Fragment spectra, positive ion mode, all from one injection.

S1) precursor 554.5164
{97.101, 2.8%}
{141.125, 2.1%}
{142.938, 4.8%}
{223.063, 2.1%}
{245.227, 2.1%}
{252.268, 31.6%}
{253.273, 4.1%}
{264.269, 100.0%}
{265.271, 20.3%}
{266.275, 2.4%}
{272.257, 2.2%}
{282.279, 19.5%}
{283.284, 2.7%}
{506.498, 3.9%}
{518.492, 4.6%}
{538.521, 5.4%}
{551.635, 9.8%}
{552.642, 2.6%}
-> C34H68NO4+; most likely C34H67NO4 as [M+H]+. No structure assigned. Retention time: 629 s.
Peak assignments: 518.492: C34H64NO2+ (2 H2O lost); 282.279: C18H36NO+; 264.269: C18H34N+; 252.268: C17H34N+

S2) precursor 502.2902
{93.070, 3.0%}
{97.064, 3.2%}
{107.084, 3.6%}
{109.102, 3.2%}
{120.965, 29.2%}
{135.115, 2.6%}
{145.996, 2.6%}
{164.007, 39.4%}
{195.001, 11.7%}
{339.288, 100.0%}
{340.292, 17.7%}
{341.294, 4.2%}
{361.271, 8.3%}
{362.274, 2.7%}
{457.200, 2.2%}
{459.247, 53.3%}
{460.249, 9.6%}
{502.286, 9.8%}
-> C23H46NO7P, [M+Na]+: LPE 18:1 or an isomer (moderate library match). (lysophosphatidylethanolamine). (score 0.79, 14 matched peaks). Retention time: 391 s.
Peak assignments: 502.286: C23H46NNaO7P+ precursor; 459.247: C21H41NaO7P+ (C2H5N lost); 164.007: C2H8NNaO4P+; 145.996: C2H6NNaO3P+; 109.102: C8H13+; 93.070: C7H9+

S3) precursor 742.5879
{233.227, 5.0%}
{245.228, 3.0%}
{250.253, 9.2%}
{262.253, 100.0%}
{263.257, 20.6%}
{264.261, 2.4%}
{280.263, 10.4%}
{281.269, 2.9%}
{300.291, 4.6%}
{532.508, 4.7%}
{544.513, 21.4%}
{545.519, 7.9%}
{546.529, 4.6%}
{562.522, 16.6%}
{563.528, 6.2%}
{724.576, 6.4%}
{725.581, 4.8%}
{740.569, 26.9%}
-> C42H80NO9+; most likely C42H79NO9 as [M+H]+. No structure assigned. Class: Sphingolipids. Retention time: 597 s.
Peak assignments: 532.508: C35H66NO2+; 280.263: C18H34NO+; 262.253: C18H32N+; 250.253: C17H32N+

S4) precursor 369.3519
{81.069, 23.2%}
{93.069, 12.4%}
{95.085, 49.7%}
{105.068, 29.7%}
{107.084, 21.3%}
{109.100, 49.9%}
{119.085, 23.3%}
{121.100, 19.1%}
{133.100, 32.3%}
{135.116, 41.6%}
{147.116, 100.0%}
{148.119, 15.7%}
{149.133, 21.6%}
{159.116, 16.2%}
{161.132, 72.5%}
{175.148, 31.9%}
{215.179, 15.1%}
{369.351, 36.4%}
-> Ion formula C27H45+; adduct and structure open. Retention time: 632 s.
Peak assignments: 369.351: C27H45+ precursor; 215.179: C16H23+ (C11H22 lost); 175.148: C13H19+ (C14H26 lost); 161.132: C12H17+; 159.116: C12H15+; 149.133: C11H17+; 147.116: C11H15+; 135.116: C10H15+; 133.100: C10H13+; 121.100: C9H13+; 119.085: C9H11+; 109.100: C8H13+; 107.084: C8H11+; 105.068: C8H9+; 95.085: C7H11+; 93.069: C7H9+; 81.069: C6H9+

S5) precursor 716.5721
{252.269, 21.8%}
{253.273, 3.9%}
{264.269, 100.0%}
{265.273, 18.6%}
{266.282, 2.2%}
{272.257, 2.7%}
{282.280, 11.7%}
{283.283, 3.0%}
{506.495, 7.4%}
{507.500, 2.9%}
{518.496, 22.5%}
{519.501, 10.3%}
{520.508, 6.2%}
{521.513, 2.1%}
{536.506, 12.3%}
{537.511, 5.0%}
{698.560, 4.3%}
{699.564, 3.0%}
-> C40H78NO9+; most likely C40H77NO9 as [M+H]+. No structure assigned. Class: Sphingolipids. Retention time: 585 s.
Peak assignments: 520.508: C34H66NO2+ (C6H12O7 lost); 506.495: C33H64NO2+; 282.280: C18H36NO+; 264.269: C18H34N+; 252.269: C17H34N+

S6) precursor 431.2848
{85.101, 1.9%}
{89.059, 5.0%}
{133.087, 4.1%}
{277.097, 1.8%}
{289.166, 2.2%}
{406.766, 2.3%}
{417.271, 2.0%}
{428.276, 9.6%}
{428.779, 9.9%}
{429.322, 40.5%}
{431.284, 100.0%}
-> Unknown. Retention time: 433 s.

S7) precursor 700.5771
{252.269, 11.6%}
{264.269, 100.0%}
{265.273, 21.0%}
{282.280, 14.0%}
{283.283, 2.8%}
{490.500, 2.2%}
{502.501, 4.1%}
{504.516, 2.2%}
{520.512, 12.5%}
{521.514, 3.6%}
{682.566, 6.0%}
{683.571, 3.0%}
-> C40H77NO8, seen as [M+H]+: HexCer 18:1;O2/16:0. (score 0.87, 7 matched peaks). Retention time: 596 s.
Peak assignments: 504.516: C34H66NO+ (C6H12O7 lost); 282.280: C18H36NO+; 264.269: C18H34N+; 252.269: C17H34N+

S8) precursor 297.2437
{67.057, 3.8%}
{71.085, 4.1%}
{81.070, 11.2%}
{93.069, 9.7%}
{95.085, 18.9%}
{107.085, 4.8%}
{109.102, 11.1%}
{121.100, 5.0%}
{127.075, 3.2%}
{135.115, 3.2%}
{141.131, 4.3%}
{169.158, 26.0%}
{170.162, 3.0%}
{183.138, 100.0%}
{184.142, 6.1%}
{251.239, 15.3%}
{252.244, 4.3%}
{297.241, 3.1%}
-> Ion formula C18H33O3+; adduct and structure open. Retention time: 425 s.
Peak assignments: 297.241: C18H33O3+ precursor; 183.138: C11H19O2+ (C7H14O lost); 169.158: C11H21O+ (C7H12O2 lost); 121.100: C9H13+ (C9H20O3 lost); 109.102: C8H13+ (C10H20O3 lost); 107.085: C8H11+ (C10H22O3 lost); 95.085: C7H11+; 93.069: C7H9+; 81.070: C6H9+; 71.085: C5H11+

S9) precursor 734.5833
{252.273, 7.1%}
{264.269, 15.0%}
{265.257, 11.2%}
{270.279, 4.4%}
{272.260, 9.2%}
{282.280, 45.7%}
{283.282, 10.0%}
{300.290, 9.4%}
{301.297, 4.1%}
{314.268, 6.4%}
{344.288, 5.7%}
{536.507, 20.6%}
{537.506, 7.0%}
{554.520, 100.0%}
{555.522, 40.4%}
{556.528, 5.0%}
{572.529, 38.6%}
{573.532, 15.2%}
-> C40H79NO10, [M+H]+: HexCer 34:0;O4 or an isomer (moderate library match). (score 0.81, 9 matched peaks). Retention time: 565 s.
Peak assignments: 572.529: C38H70NO2+ (C2H10O8 lost); 554.520: C38H68NO+ (C2H12O9 lost); 300.290: C18H38NO2+; 282.280: C18H36NO+; 270.279: C17H36NO+; 264.269: C18H34N+

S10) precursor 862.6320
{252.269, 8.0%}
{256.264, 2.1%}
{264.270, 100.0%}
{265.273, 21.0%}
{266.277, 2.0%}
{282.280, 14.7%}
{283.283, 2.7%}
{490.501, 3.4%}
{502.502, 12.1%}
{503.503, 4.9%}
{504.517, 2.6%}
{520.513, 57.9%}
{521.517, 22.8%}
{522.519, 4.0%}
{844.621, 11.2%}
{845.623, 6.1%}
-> Hex2Cer 18:1;O2/16:0, C46H87NO13, [M+H]+ (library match). Retention time: 573 s.
Peak assignments: 282.280: C18H36NO+; 256.264: C16H34NO+; 252.269: C17H34N+

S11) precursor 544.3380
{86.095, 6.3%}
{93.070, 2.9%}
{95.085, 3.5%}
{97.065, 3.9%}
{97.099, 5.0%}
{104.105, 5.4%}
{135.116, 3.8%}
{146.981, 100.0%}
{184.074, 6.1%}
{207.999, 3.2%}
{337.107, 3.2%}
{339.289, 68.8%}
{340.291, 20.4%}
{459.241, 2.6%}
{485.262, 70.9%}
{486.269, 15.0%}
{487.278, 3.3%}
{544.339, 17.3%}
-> C26H52NNaO7P+; most likely C26H52NO7P as [M+Na]+. No structure assigned. Class: Glycerophospholipids. Retention time: 394 s.
Peak assignments: 544.339: C26H52NNaO7P+ precursor; 485.262: C23H43NaO7P+ (C3H9N lost); 339.289: C21H39O3+; 146.981: C2H5NaO4P+; 104.105: C5H14NO+; 97.099: C7H13+; 86.095: C5H12N+

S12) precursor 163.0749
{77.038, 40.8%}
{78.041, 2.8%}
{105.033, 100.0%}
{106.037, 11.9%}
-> Ion formula C10H11O2+; adduct and structure open. Retention time: 405 s.
Structure candidates, most likely first: Allyl benzoate, C=CCOC(=O)c1ccccc1 as [M+H]+, p=0.20; Benzoylacetone, CC(=O)CC(=O)c1ccccc1 as [M+H]+, p=0.11; 3-hydroxypropyl benzoate, O=C(OCCCO)c1ccccc1 as [M+H-H2O]+, p=0.06; something else, p=0.63
Peak assignments: 105.033: C7H5O+ (C3H6O lost); 77.038: C6H5+ (C4H6O2 lost)

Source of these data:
Organism: Homo sapiens
Mass spectrometer: maXis
Preparation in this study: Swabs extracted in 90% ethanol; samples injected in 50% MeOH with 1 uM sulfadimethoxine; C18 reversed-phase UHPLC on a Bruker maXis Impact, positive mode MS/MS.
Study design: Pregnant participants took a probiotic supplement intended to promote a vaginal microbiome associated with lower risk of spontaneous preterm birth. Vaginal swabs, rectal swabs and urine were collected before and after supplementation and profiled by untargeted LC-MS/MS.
This injection: treatment: before probiotic supplement; method: C18 RP-UHPLC, positive, Bruker maXis Impact; material: vaginal swab; clinical group: pregnant
Study: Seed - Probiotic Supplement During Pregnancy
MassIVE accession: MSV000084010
